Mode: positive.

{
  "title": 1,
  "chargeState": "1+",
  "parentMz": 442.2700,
  "peak_list": [[70.0654,2],[72.0810,45,"C4H10N+"],[107.0490,14,"C7H7O+"],[112.1120,3],[149.0597,6,"C9H9O2+"],[205.1336,17,"C12H17N2O+"],[206.1176,100,"C12H16NO2+"],[207.1209,6],[220.1335,8,"C13H18NO2+"],[223.1440,3],[276.2065,7,"C16H26N3O+ loss of C9H10O3"],[277.1896,8],[294.2169,6,"C16H28N3O2+ loss of C9H8O2"],[425.2431,7,"C25H33N2O4+ loss of NH3"],[442.2700,63,"C25H36N3O4+ precursor"]]
}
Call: Ion C25H36N3O4+, likely [M+H]+ of C25H35N3O4; structure open. (p = 0.97). Observed at 169 s.
Possible structures for C25H35N3O4 [M+H]+ (probability): NCCCCN(CCCNC(=O)CCc1ccc(O)cc1)C(=O)CCc1ccc(O)cc1 (in silico) (0.17); O=C(CCc1ccc(O)cc1)NCCCCNCCCNC(=O)CCc1ccc(O)cc1 (in silico) (0.03); none of these (0.80)

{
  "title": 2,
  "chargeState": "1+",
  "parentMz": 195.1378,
  "peak_list": [[57.0703,2],[58.0656,3],[67.0545,3],[69.0701,2],[79.0544,10,"C6H7+ loss of C6H12O2"],[81.0700,3],[83.0492,2],[91.0542,2],[93.0699,12,"C7H9+ loss of C5H10O2"],[107.0492,2],[107.0855,7,"C8H11+ loss of C4H8O2"],[113.9636,6],[125.0597,5,"C7H9O2+ loss of C5H10"],[131.9740,3],[133.1012,11,"C10H13+ loss of C2H6O2"],[135.0440,10],[135.1168,100,"C10H15+ loss of C2H4O2"],[136.0473,2],[136.1201,6],[139.0753,2],[149.1325,5,"C11H17+ loss of CH2O2"],[151.1120,2],[159.1169,2],[177.1274,7,"C12H17O+ loss of H2O"],[195.1382,6,"C12H19O2+ precursor"]]
}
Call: Composition C12H19O2+; not identified further. (p = 1.00). Observed at 161 s.

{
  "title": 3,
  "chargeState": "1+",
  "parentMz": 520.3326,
  "peak_list": [[70.0653,11],[72.0809,7],[84.0444,3],[84.0807,8],[86.0965,8],[87.0442,9,"C4H7O2+"],[89.0597,100,"C4H9O2+"],[110.0714,6],[116.0704,7],[131.0695,2],[133.0860,54,"C6H13O3+"],[134.0896,2],[140.0681,2],[156.0766,3],[177.1120,17,"C8H17O4+"],[257.0905,2],[447.3456,2],[466.3897,2]]
}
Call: Composition C22H50NO12+; not identified further. Class: Organooxygen compounds. (p = 0.98). Observed at 174 s.

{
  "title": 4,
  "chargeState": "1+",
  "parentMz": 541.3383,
  "peak_list": [[58.0655,2],[72.0810,3],[84.0807,7,"C5H10N+"],[98.0964,8,"C6H12N+"],[100.0757,4],[107.0489,3],[112.1120,36,"C7H14N+"],[113.0707,2],[129.1385,30,"C7H17N2+"],[151.0753,10,"C9H11O2+"],[155.1178,6,"C8H15N2O+"],[163.0753,2],[191.0701,100,"C11H11O3+"],[192.0734,5],[206.1175,5,"C12H16NO2+"],[247.1437,7,"C14H19N2O2+"],[248.1278,22,"C14H18NO3+"],[277.1904,4],[303.1695,5,"C17H23N2O3+"],[319.2011,7,"C18H27N2O3+"],[360.2277,4],[362.2438,7,"C20H32N3O3+ loss of C10H13NO2"],[377.2544,14,"C20H33N4O3+ loss of C10H12O2"],[393.2862,3],[524.3105,2],[541.3382,67,"C30H45N4O5+ precursor"]]
}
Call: Ion C30H45N4O5+, likely [M+H]+ of C30H44N4O5; structure open. (p = 0.90). Observed at 154 s.

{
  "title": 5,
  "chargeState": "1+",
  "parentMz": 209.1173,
  "peak_list": [[67.0546,4],[71.0494,5,"C4H7O+ loss of C8H10O2"],[79.0543,9,"C6H7+ loss of C6H10O3"],[81.0700,5,"C6H9+ loss of C6H8O3"],[84.9598,37],[91.0541,4],[93.0700,12,"C7H9+ loss of C5H8O3"],[102.9705,7],[105.0700,5,"C8H9+ loss of C4H8O3"],[107.0855,17,"C8H11+ loss of C4H6O3"],[119.0855,12,"C9H11+ loss of C3H6O3"],[121.0646,10,"C8H9O+ loss of C4H8O2"],[121.1012,100,"C9H13+ loss of C3H4O3"],[122.1047,7],[125.9861,6],[131.0855,35,"C10H11+ loss of C2H6O3"],[135.1167,24,"C10H15+ loss of C2H2O3"],[143.9970,11],[144.9612,6],[145.1011,25,"C11H13+ loss of CH2O2 + H2O"],[149.0597,6,"C9H9O2+ loss of C3H8O"],[149.0961,33,"C10H13O+ loss of C2H4O2"],[163.1117,88,"C11H15O+ loss of CH2O2"],[164.1150,4],[167.9769,4],[191.1067,54,"C12H15O2+ loss of H2O"],[192.1100,4],[209.1172,17,"C12H17O3+ precursor"]]
}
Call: Composition C12H17O3+; not identified further. (p = 1.00). Observed at 168 s.

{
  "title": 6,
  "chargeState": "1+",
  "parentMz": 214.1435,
  "peak_list": [[62.0603,6,"C2H8NO+ loss of C9H12O2"],[79.0544,3,"C6H7+ loss of C5H13NO3"],[82.0651,3],[84.0809,6,"C5H10N+ loss of C6H10O3"],[107.0853,3],[124.1121,8,"C8H14N+ loss of C3H6O3"],[168.1015,12,"C9H14NO2+ loss of C2H6O"],[168.1386,3],[170.1176,4,"C9H16NO2+ loss of C2H4O"],[196.1331,86,"C11H18NO2+ loss of H2O"],[197.1358,5],[214.1436,100,"C11H20NO3+ precursor"]]
}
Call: Composition C11H20NO3+; not identified further. (p = 0.99). Observed at 156 s.

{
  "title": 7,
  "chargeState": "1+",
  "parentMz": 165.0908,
  "peak_list": [[91.0542,27,"C7H7+ loss of C3H6O2"],[93.0699,2],[119.0855,100,"C9H11+ loss of CH2O2"],[120.0887,6],[137.0960,28,"C9H13O+ loss of CO"],[147.0803,4,"C10H11O+ loss of H2O"],[165.0909,5,"C10H13O2+ precursor"]]
}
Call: Composition C10H13O2+; not identified further. (p = 1.00). Observed at 164 s.

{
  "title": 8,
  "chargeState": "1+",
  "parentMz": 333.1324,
  "peak_list": [[84.0808,4],[86.0965,4],[123.0440,50,"C7H7O2+"],[145.0647,20,"C10H9O+ loss of C8H12O5"],[149.0597,100,"C9H9O2+ loss of C9H12O4"],[150.0633,5],[159.0806,5,"C11H11O+ loss of C7H10O5"],[161.0598,12,"C10H9O2+ loss of C8H12O4"],[179.0701,9,"C10H11O3+ loss of C8H10O3"],[187.0753,37,"C12H11O2+ loss of C6H10O4"],[205.0858,22,"C12H13O3+ loss of C6H8O3"],[206.0893,2],[209.0960,4,"C15H13O+ loss of C3H8O5"],[223.1130,3],[227.1063,6,"C15H15O2+ loss of C3H6O4"],[237.0911,5,"C16H13O2+ loss of C2H8O4"],[251.1064,7,"C17H15O2+ loss of CH6O4"],[252.1707,2],[255.1012,8,"C16H15O3+ loss of C2H6O3"],[261.0909,3],[279.1010,49,"C18H15O3+ loss of 3 H2O"],[280.1042,4],[297.1114,73,"C18H17O4+ loss of 2 H2O"],[298.1151,8]]
}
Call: Composition C18H21O6+; not identified further. (p = 1.00). Observed at 161 s.

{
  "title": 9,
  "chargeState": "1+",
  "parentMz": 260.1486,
  "peak_list": [[91.0540,3],[117.0698,3],[119.0855,34,"C9H11+ loss of C3H11NO5"],[125.0597,3],[133.1011,8,"C10H13+ loss of C2H9NO5"],[137.0961,10,"C9H13O+ loss of C3H9NO4"],[147.0803,4],[161.0960,22,"C11H13O+ loss of CH9NO4"],[163.1117,2],[165.0910,54,"C10H13O2+ loss of C2H9NO3"],[166.0943,3],[179.1066,100,"C11H15O2+ loss of CH7NO3"],[180.1099,6],[189.0909,15,"C12H13O2+ loss of H9NO3"],[197.1168,3],[207.1015,26,"C12H15O3+ loss of 2 H2O + NH3"],[225.1121,47,"C12H17O4+ loss of H2O + NH3"],[226.1156,3],[243.1224,17,"C12H19O5+ loss of NH3"]]
}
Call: Ion C12H22NO5+, likely [M+NH4]+ of C12H18O5; structure open. (p = 0.99). Observed at 164 s.

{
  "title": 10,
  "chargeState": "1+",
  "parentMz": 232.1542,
  "peak_list": [[55.0547,2],[62.0604,19,"C2H8NO+ loss of C9H14O3"],[70.0653,2],[87.0441,5,"C4H7O2+ loss of C7H15NO2"],[97.1011,6,"C7H13+ loss of C4H9NO4"],[107.0853,3],[124.1121,6,"C8H14N+ loss of C3H8O4"],[125.0960,5,"C8H13O+ loss of C3H9NO3"],[170.1173,3],[172.0967,2],[196.1331,62,"C11H18NO2+ loss of 2 H2O"],[197.1366,3],[214.1438,100,"C11H20NO3+ loss of H2O"],[215.1274,4],[215.1473,6]]
}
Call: Composition C11H22NO4+; not identified further. (p = 1.00). Observed at 157 s.

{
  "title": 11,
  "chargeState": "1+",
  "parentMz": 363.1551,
  "peak_list": [[57.0704,7,"C4H9+"],[70.0654,8,"C4H8N+"],[72.0810,6,"C4H10N+"],[84.0809,11,"C5H10N+"],[86.0965,8,"C5H12N+"],[91.0544,3],[114.0664,7],[120.0808,6,"C8H10N+"],[124.0757,3],[136.0761,3],[149.0235,9,"C8H5O3+"],[152.0707,50,"C8H10NO2+"],[166.0861,49,"C9H12NO2+ loss of C9H11NO4"],[194.0811,100,"C10H12NO3+ loss of C8H11NO3"],[195.0855,8],[257.1006,8],[259.1157,6],[275.1383,11,"C15H19N2O3+ loss of C3H4O3"],[285.0927,10],[302.1220,3],[303.1327,9,"C16H19N2O4+ loss of C2H4O2"],[309.0940,8],[317.1498,6,"C17H21N2O4+ loss of CH2O2"],[327.1062,9],[328.1083,6],[335.1597,3],[345.1449,11,"C18H21N2O5+ loss of H2O"],[363.1525,11,"C18H23N2O6+ precursor"]]
}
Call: Best ion formula, uncertain: C18H23N2O6+. (p = 0.50). Observed at 176 s.

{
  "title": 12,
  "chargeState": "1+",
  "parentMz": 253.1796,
  "peak_list": [[67.0545,13,"C5H7+ loss of C10H18O3"],[69.0701,15,"C5H9+ loss of C10H16O3"],[81.0700,46,"C6H9+ loss of C9H16O3"],[83.0856,10,"C6H11+ loss of C9H14O3"],[93.0698,18,"C7H9+ loss of C8H16O3"],[95.0855,100,"C7H11+ loss of C8H14O3"],[97.0648,11,"C6H9O+ loss of C9H16O2"],[105.0699,10,"C8H9+ loss of C7H16O3"],[107.0855,48,"C8H11+ loss of C7H14O3"],[109.1011,67,"C8H13+ loss of C7H12O3"],[115.0753,10,"C6H11O2+ loss of C9H14O"],[119.0855,35,"C9H11+ loss of C6H14O3"],[121.1011,17,"C9H13+ loss of C6H12O3"],[123.1167,19,"C9H15+ loss of C6H10O3"],[133.1011,22,"C10H13+ loss of C5H12O3"],[135.1167,22,"C10H15+ loss of C5H10O3"],[147.1167,11,"C11H15+ loss of C4H10O3"],[163.1480,16,"C12H19+ loss of C3H6O3"],[173.1324,21,"C13H17+ loss of C2H8O3"],[175.1481,34,"C13H19+ loss of C2H6O3"],[177.1273,10,"C12H17O+ loss of C3H8O2"],[189.1636,16,"C14H21+ loss of CH2O2 + H2O"],[191.1429,32,"C13H19O+ loss of C2H6O2"],[199.1480,14,"C15H19+ loss of 3 H2O"],[217.1587,25,"C15H21O+ loss of 2 H2O"],[223.1692,51,"C14H23O2+ loss of CH2O"],[235.1691,80,"C15H23O2+ loss of H2O"],[253.1791,11,"C15H25O3+ precursor"]]
}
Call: Ion C15H25O3+, likely [M+H]+ of C15H24O3; structure open. (p = 0.88). Observed at 155 s.

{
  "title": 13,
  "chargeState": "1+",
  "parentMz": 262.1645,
  "peak_list": [[62.0605,6],[70.0655,3],[84.0808,5],[109.1012,4],[119.0856,8,"C9H11+ loss of C3H13NO5"],[121.1011,100,"C9H13+ loss of C3H11NO5"],[122.1043,4],[145.1011,4],[149.0957,4],[155.1066,4,"C9H15O2+ loss of C3H9NO3"],[163.1118,18,"C11H15O+ loss of CH9NO4"],[173.1171,8,"C9H17O3+ loss of C3H7NO2"],[181.1220,26,"C11H17O2+ loss of CH7NO3"],[191.1065,31,"C12H15O2+ loss of H9NO3"],[208.1333,2],[209.1173,17,"C12H17O3+ loss of 2 H2O + NH3"],[226.1432,6,"C12H20NO3+ loss of 2 H2O"],[227.1277,49,"C12H19O4+ loss of H2O + NH3"],[228.1307,5],[244.1543,15,"C12H22NO4+ loss of H2O"]]
}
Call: Composition C12H24NO5+; not identified further. (p = 1.00). Observed at 161 s.

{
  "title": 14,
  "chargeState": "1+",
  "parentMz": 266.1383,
  "peak_list": [[84.0809,2],[87.0442,6,"C4H7O2+ loss of C10H13NO2"],[100.0757,100,"C5H10NO+ loss of C9H10O3"],[101.0788,3],[107.0491,27,"C7H7O+ loss of C7H13NO3"],[118.0862,40,"C5H12NO2+ loss of C9H8O2"],[137.0460,3],[206.0817,3],[248.0908,3],[266.1375,9,"C14H20NO4+ precursor"]]
}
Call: Composition C14H20NO4+; not identified further. (p = 1.00). Observed at 170 s.

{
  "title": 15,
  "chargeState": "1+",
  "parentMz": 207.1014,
  "peak_list": [[67.0545,4],[79.0543,5,"C6H7+ loss of C6H8O3"],[83.0492,3],[84.9597,19],[91.0542,21,"C7H7+ loss of C5H8O3"],[93.0699,5,"C7H9+ loss of C5H6O3"],[102.9701,4],[105.0698,17,"C8H9+ loss of C4H6O3"],[107.0491,3],[109.0284,6,"C6H5O2+ loss of C6H10O"],[117.0698,16,"C9H9+ loss of C3H6O3"],[119.0855,59,"C9H11+ loss of C3H4O3"],[125.0596,24,"C7H9O2+ loss of C5H6O"],[125.9861,4],[128.0619,3],[133.1011,32,"C10H13+ loss of C2H2O3"],[135.0803,5,"C9H11O+ loss of C3H4O2"],[137.0962,4,"C9H13O+ loss of C3H2O2"],[143.0855,15,"C11H11+ loss of CH2O2 + H2O"],[143.9968,8],[145.1013,3],[147.0803,8,"C10H11O+ loss of C2H4O2"],[161.0960,100,"C11H13O+ loss of CH2O2"],[162.0993,6],[163.1115,13,"C11H15O+ loss of CO2"],[179.1065,23,"C11H15O2+ loss of CO"],[189.0909,32,"C12H13O2+ loss of H2O"],[207.1012,16,"C12H15O3+ precursor"]]
}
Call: Composition C12H15O3+; not identified further. (p = 1.00). Observed at 163 s.

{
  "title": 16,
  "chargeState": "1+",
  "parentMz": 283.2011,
  "peak_list": [[56.0499,3],[69.0701,3],[70.0653,9,"C4H8N+"],[72.0811,4,"C4H10N+"],[82.0651,78,"C5H8N+"],[84.0808,100,"C5H10N+ loss of C10H17NO3"],[85.0841,4],[86.0964,5,"C5H12N+ loss of C10H15NO3"],[89.0601,2],[98.0598,3],[105.0700,2],[110.0712,4],[129.8842,2],[130.0860,33,"C6H12NO2+ loss of C9H15NO"],[154.1225,13,"C9H16NO+ loss of C6H11NO2"],[156.1382,11,"C9H18NO+ loss of C6H9NO2"],[168.1388,3],[173.0961,4],[202.1596,4,"C14H20N+ loss of CH7NO3"],[219.1853,25,"C14H23N2+ loss of CH2O2 + H2O"],[220.1329,3],[237.1960,58,"C14H25N2O+ loss of CH2O2"],[238.1994,4],[239.1250,12],[264.1594,18],[265.0952,5],[265.1628,3],[283.2011,60,"C15H27N2O3+ precursor"]]
}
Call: Composition C15H27N2O3+; not identified further. (p = 0.96). Observed at 158 s.

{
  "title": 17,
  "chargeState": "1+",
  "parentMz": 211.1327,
  "peak_list": [[67.0546,3,"C5H7+ loss of C7H12O3"],[69.0701,12,"C5H9+ from *CC=CCC"],[79.0543,3,"C6H7+ loss of C6H12O3"],[81.0699,6,"C6H9+ loss of C6H10O3"],[85.0648,5,"C5H9O+ loss of C7H10O2"],[91.0541,10,"C7H7+ loss of C5H12O3"],[93.0699,13,"C7H9+ loss of C5H10O3"],[95.0491,3,"C6H7O+ loss of C6H12O2"],[105.0699,12,"C8H9+ loss of C4H10O3"],[107.0855,7,"C8H11+ loss of C4H8O3"],[109.0647,9,"C7H9O+ loss of C5H10O2"],[109.1012,4,"C8H13+ loss of C4H6O3"],[119.0854,6,"C9H11+ loss of C3H8O3"],[123.1167,3,"C9H15+ loss of C3H4O3"],[131.0855,7,"C10H11+ loss of C2H8O3"],[133.1011,100,"C10H13+ loss of C2H6O3"],[134.1044,7],[137.0597,8,"C8H9O2+ loss of C4H10O"],[147.1168,22,"C11H15+ loss of CH2O2 + H2O"],[151.0762,3,"C9H11O2+ loss of C3H8O"],[151.1117,72,"C10H15O+ from *C1CCC(=O)C1CC=CCC"],[152.1153,5],[155.0702,20,"C8H11O3+ from *CC1C(=O)CCC1CC(=O)O"],[165.1275,6,"C11H17O+ loss of CH2O2"],[175.1118,11,"C12H15O+ loss of 2 H2O"],[193.1222,30,"C12H17O2+ loss of H2O"],[194.1263,3],[211.1322,19,"C12H19O3+ precursor"]]
}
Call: [M+H]+, C12H18O3, CCC=CCC1C(=O)CCC1CC(=O)O, Jasmonic acid [level 2]. Observed at 163 s.

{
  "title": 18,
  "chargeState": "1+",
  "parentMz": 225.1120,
  "peak_list": [[91.0541,13,"C7H7+ loss of C5H10O4"],[105.0698,3],[107.0854,3],[109.0284,2],[117.0698,8,"C9H9+ loss of C3H8O4"],[119.0854,100,"C9H11+ loss of C3H6O4"],[120.0887,6],[125.0596,7,"C7H9O2+ loss of C5H8O2"],[133.1011,25,"C10H13+ loss of C2H4O4"],[137.0960,27,"C9H13O+ loss of C3H4O3"],[143.0854,3],[147.0803,7,"C10H11O+ loss of C2H6O3"],[161.0960,33,"C11H13O+ loss of CH2O2 + H2O"],[162.0994,2],[163.1115,2],[165.0909,29,"C10H13O2+ loss of C2H4O2"],[166.0942,2],[179.1065,36,"C11H15O2+ loss of CH2O2"],[180.1101,3],[189.0909,7,"C12H13O2+ loss of 2 H2O"],[207.1013,4]]
}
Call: Composition C12H17O4+; not identified further. (p = 1.00). Observed at 163 s.

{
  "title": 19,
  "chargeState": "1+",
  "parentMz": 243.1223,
  "peak_list": [[91.0541,6,"C7H7+ loss of C5H12O5"],[107.0854,2],[109.0284,2],[117.0697,6,"C9H9+ loss of C3H10O5"],[119.0854,76,"C9H11+ loss of C3H8O5"],[120.0887,4],[125.0596,7,"C7H9O2+ loss of C5H10O3"],[133.1010,19,"C10H13+ loss of C2H6O5"],[137.0960,21,"C9H13O+ loss of C3H6O4"],[143.0854,2],[147.0802,7,"C10H11O+ loss of C2H8O4"],[161.0960,39,"C11H13O+ loss of CH6O4"],[162.0993,3],[163.1115,3],[165.0909,59,"C10H13O2+ loss of C2H6O3"],[166.0942,4],[179.1065,100,"C11H15O2+ loss of CH2O2 + H2O"],[180.1099,7],[189.0908,18,"C12H13O2+ loss of 3 H2O"],[197.1169,3],[207.1014,22,"C12H15O3+ loss of 2 H2O"],[225.1120,12,"C12H17O4+ loss of H2O"],[243.1223,5,"C12H19O5+ precursor"]]
}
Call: Composition C12H19O5+; not identified further. (p = 1.00). Observed at 163 s.

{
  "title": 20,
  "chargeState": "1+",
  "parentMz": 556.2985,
  "peak_list": [[70.0654,41,"C4H8N+"],[72.0811,22,"C4H10N+"],[74.0602,12,"C3H8NO+"],[86.0962,4],[116.0706,20,"C5H10NO2+"],[140.0681,2],[209.0923,13,"C10H13N2O3+"],[213.1233,100,"C10H17N2O3+"],[214.1260,6],[227.1026,12,"C10H15N2O4+"],[326.1703,5,"C15H24N3O5+"]]
}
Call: Ion C25H42N5O9+, likely [M+H]+ of C25H41N5O9; structure open. (p = 0.99). Observed at 159 s.
Possible structures for C25H41N5O9 [M+H]+ (probability): CC(=O)NC(C(=O)NC(C(=O)NC(C(=O)N1CCCC1C(=O)N1CCCC1C(=O)O)C(C)C)C(C)O)C(C)O (in silico) (0.20); none of these (0.80)

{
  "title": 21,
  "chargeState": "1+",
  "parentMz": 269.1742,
  "peak_list": [[81.0699,9,"C6H9+ loss of C9H16O4"],[84.0809,6],[93.0698,9,"C7H9+ loss of C8H16O4"],[95.0855,13,"C7H11+ loss of C8H14O4"],[105.0698,5,"C8H9+ loss of C7H16O4"],[107.0856,10,"C8H11+ loss of C7H14O4"],[109.1011,8,"C8H13+ loss of C7H12O4"],[119.0855,6,"C9H11+ loss of C6H14O4"],[133.1011,11,"C10H13+ loss of C5H12O4"],[135.0802,14,"C9H11O+ loss of C6H14O3"],[135.1166,4,"C10H15+ loss of C5H10O4"],[145.1011,4,"C11H13+ loss of C4H12O4"],[149.1322,5,"C11H17+ loss of C4H8O4"],[159.1169,4,"C12H15+ loss of C3H10O4"],[173.1322,8,"C13H17+ loss of C2H8O4"],[175.1118,4,"C12H15O+ loss of C3H10O3"],[179.1065,26,"C11H15O2+ loss of C4H10O2"],[187.1482,5,"C14H19+ loss of CH6O4"],[191.1424,5,"C13H19O+ loss of C2H6O3"],[193.1224,7,"C12H17O2+ loss of C3H8O2"],[195.1380,5,"C12H19O2+ loss of C3H6O2"],[197.1170,31,"C11H17O3+ loss of C4H8O"],[205.1584,8,"C14H21O+ loss of CH2O2 + H2O"],[215.1433,5,"C15H19O+ loss of 3 H2O"],[233.1534,14,"C15H21O2+ loss of 2 H2O"],[247.0261,14],[251.1637,9,"C15H23O3+ loss of H2O"],[269.1742,100,"C15H25O4+ precursor"]]
}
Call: Formula only (level 4): ion C15H25O4+; adduct uncertain. Observed at 162 s.

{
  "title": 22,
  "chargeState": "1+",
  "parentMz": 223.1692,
  "peak_list": [[67.0545,11,"C5H7+ loss of C9H16O2"],[69.0701,4],[81.0700,53,"C6H9+ loss of C8H14O2"],[83.0857,5,"C6H11+ loss of C8H12O2"],[85.0650,3],[93.0698,9,"C7H9+ loss of C7H14O2"],[95.0855,100,"C7H11+ loss of C7H12O2"],[96.0889,4],[99.0805,3],[107.0855,37,"C8H11+ loss of C6H12O2"],[109.1012,36,"C8H13+ loss of C6H10O2"],[113.9635,5],[121.1012,9,"C9H13+ loss of C5H10O2"],[123.0805,3],[123.1168,30,"C9H15+ loss of C5H8O2"],[135.1166,4],[141.9585,5],[155.9747,7],[159.9692,6],[161.1324,3],[163.1481,29,"C12H19+ loss of C2H4O2"],[177.1636,6,"C13H21+ loss of CH2O2"],[177.9563,5],[187.1479,8,"C14H19+ loss of 2 H2O"],[199.9968,3],[200.9718,6],[205.1587,10,"C14H21O+ loss of H2O"],[223.1696,28,"C14H23O2+ precursor"]]
}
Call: Composition C14H23O2+; not identified further. (p = 1.00). Observed at 156 s.

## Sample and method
Source: Mus musculus
MS platform: Q Exactive
Preparation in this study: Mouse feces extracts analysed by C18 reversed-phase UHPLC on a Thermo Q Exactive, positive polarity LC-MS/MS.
Study design: Fecal metabolomics of mice on different diets (high-fat, low-fat, normal chow) comparing wild type with Fpr1 knockout mice, plus ob/ob mice. The study asks how Fpr1 loss and diet shape the gut metabolome in type 2 diabetes models.
Medium: normal chow diet
Genotype: wild type
Material: feces
Title: SEED - Fpr1
